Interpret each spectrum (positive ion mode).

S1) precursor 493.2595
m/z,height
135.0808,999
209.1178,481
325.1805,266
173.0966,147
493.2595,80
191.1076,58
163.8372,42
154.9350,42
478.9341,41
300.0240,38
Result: C30H37O6+; most likely C30H36O6 as [M+H]+. No structure assigned. Class: Benzene and substituted derivatives. Retention time: 4.3 min.
Assigned peaks: 135.0808 C9H11O+; 173.0966 C12H13O+; 191.1076 C12H15O2+; 209.1178 C12H17O3+; 325.1805 C21H25O3+; 493.2595 C30H37O6+ precursor
Structure candidates for C30H36O6 [M+H]+, most likely first: C=C(C)c1ccc(OCC(O)COc2ccc(C(C)(C)c3ccc(OCC(O)CO)cc3)cc2)cc1 (in silico), p=0.18; none of these, p=0.82

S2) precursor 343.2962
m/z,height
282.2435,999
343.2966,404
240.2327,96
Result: Ion formula C19H39N2O3+; adduct and structure open. Retention time: 4.3 min.
Assigned peaks: 240.2327 C15H30NO+; 282.2435 C17H32NO2+ loss of C2H7NO; 343.2966 C19H39N2O3+ precursor

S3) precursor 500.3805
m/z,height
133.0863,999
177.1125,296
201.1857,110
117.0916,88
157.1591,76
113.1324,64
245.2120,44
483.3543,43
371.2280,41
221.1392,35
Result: C24H54NO9+; most likely C24H50O9 as [M+NH4]+. No structure assigned. Class: Organooxygen compounds. Retention time: 4.4 min.
Assigned peaks: 113.1324 C8H17+; 117.0916 C6H13O2+; 133.0863 C6H13O3+; 157.1591 C10H21O+; 177.1125 C8H17O4+; 201.1857 C12H25O2+; 245.2120 C14H29O3+; 371.2280 C16H35O9+; 483.3543 C24H51O9+ loss of NH3
Structure candidates for C24H50O9 [M+NH4]+, most likely first: CCCCCCCCOCCOCCOCCOCCOCCOCCOCCOCCO, p=0.47; CCCCC(CC)COCCOCCOCCOCCOCCOCCOCCOCCO, p=0.09; none of these, p=0.44

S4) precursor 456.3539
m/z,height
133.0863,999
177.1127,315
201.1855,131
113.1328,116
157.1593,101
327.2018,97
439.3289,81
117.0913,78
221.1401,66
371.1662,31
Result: C22H50NO8+; most likely C22H46O8 as [M+NH4]+. No structure assigned. Class: Organooxygen compounds. Retention time: 4.5 min.
Assigned peaks: 113.1328 C8H17+; 117.0913 C6H13O2+; 133.0863 C6H13O3+; 157.1593 C10H21O+; 177.1127 C8H17O4+; 201.1855 C12H25O2+; 327.2018 C14H31O8+; 439.3289 C22H47O8+ loss of NH3
Structure candidates for C22H46O8 [M+NH4]+, most likely first: CCCCCCCCOCCOCCOCCOCCOCCOCCOCCO, p=0.30; CCCCC(CC)COCCOCCOCCOCCOCCOCCOCCO, p=0.04; none of these, p=0.66

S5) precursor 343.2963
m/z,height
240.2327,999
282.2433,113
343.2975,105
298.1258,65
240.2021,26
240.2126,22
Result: Ion formula C19H39N2O3+; adduct and structure open. Class: Carboxylic acids and derivatives. Retention time: 4.6 min.
Assigned peaks: 240.2327 C15H30NO+; 282.2433 C17H32NO2+ loss of C2H7NO; 343.2975 C19H39N2O3+ precursor

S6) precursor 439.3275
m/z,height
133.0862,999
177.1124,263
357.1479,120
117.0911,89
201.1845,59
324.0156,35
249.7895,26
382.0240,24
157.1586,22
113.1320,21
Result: C22H47O8+; most likely C22H46O8 as [M+H]+. No structure assigned. Class: Organooxygen compounds. Retention time: 4.7 min.
Assigned peaks: 117.0911 C6H13O2+; 133.0862 C6H13O3+; 177.1124 C8H17O4+; 201.1845 C12H25O2+
Structure candidates for C22H46O8 [M+H]+, most likely first: CCCCCCCCOCCOCCOCCOCCOCCOCCOCCO, p=0.39; CCCCC(CC)COCCOCCOCCOCCOCCOCCOCCO, p=0.08; none of these, p=0.53

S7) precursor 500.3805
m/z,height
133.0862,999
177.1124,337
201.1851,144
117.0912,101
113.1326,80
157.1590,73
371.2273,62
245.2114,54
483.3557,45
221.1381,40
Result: C24H54NO9+; most likely C24H50O9 as [M+NH4]+. No structure assigned. Retention time: 4.7 min.
Assigned peaks: 113.1326 C8H17+; 117.0912 C6H13O2+; 133.0862 C6H13O3+; 157.1590 C10H21O+; 177.1124 C8H17O4+; 201.1851 C12H25O2+; 221.1381 C10H21O5+; 245.2114 C14H29O3+; 371.2273 C16H35O9+; 483.3557 C24H51O9+ loss of NH3
Structure candidates for C24H50O9 [M+NH4]+, most likely first: CCCCCCCCOCCOCCOCCOCCOCCOCCOCCOCCO, p=0.47; CCCCC(CC)COCCOCCOCCOCCOCCOCCOCCOCCO, p=0.09; none of these, p=0.44

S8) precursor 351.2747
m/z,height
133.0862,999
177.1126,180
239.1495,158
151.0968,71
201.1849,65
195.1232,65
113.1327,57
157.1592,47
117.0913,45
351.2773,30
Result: Ion formula C18H39O6+; adduct and structure open. Class: Organooxygen compounds. Retention time: 4.8 min.
Assigned peaks: 113.1327 C8H17+; 117.0913 C6H13O2+; 133.0862 C6H13O3+; 151.0968 C6H15O4+; 157.1592 C10H21O+; 177.1126 C8H17O4+; 195.1232 C8H19O5+; 201.1849 C12H25O2+; 239.1495 C10H23O6+; 351.2773 C18H39O6+ precursor

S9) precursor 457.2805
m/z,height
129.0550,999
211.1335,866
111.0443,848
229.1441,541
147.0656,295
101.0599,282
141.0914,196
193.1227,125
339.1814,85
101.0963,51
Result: Best ion formula, uncertain: C24H41O8+. Retention time: 4.8 min.
Assigned peaks: 101.0599 C5H9O2+; 101.0963 C6H13O+; 111.0443 C6H7O2+; 129.0550 C6H9O3+; 141.0914 C8H13O2+; 147.0656 C6H11O4+; 193.1227 C12H17O2+; 211.1335 C12H19O3+; 229.1441 C12H21O4+; 339.1814 C18H27O6+

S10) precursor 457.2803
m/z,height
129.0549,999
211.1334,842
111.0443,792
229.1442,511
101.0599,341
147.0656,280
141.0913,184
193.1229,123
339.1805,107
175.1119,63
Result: Best ion formula, uncertain: C24H41O8+. Retention time: 5.0 min.
Assigned peaks: 101.0599 C5H9O2+; 111.0443 C6H7O2+; 129.0549 C6H9O3+; 141.0913 C8H13O2+; 147.0656 C6H11O4+; 175.1119 C12H15O+; 193.1229 C12H17O2+; 211.1334 C12H19O3+; 229.1442 C12H21O4+; 339.1805 C18H27O6+

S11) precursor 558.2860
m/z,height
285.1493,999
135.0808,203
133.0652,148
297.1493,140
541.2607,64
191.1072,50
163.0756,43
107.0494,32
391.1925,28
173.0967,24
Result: C34H40NO6+; most likely C34H36O6 as [M+NH4]+. No structure assigned. Retention time: 5.1 min.
Assigned peaks: 133.0652 C9H9O+; 135.0808 C9H11O+; 163.0756 C10H11O2+; 191.1072 C12H15O2+; 285.1493 C18H21O3+; 297.1493 C19H21O3+; 541.2607 C34H37O6+ loss of NH3

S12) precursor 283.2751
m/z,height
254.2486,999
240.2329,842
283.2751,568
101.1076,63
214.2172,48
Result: C17H35N2O+; most likely C17H34N2O as [M+H]+. No structure assigned. Retention time: 5.2 min.
Assigned peaks: 101.1076 C5H13N2+; 214.2172 C13H28NO+ loss of C4H7N; 240.2329 C15H30NO+ loss of C2H5N; 254.2486 C16H32NO+ loss of CH3N; 283.2751 C17H35N2O+ precursor
Structure candidates for C17H34N2O [M+H]+, most likely first: 1-(1,4-diazepan-1-yl)dodecan-1-one, CCCCCCCCCCCC(=O)N1CCCNCC1, p=0.10; N-methyl-N-pyrrolidin-3-yldodecanamide, CCCCCCCCCCCC(=O)N(C)C1CCNC1, p=0.04; none of these, p=0.86

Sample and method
Species: Homo sapiens
Acquired on: LTQ Orbitrap Velos
Study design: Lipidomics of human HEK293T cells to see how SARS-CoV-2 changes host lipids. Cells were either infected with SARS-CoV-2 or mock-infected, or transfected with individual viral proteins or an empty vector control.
Time: 48 h
Strain: HEK293T
Material: cells
Treatment: viral protein NSP4 plasmid
Data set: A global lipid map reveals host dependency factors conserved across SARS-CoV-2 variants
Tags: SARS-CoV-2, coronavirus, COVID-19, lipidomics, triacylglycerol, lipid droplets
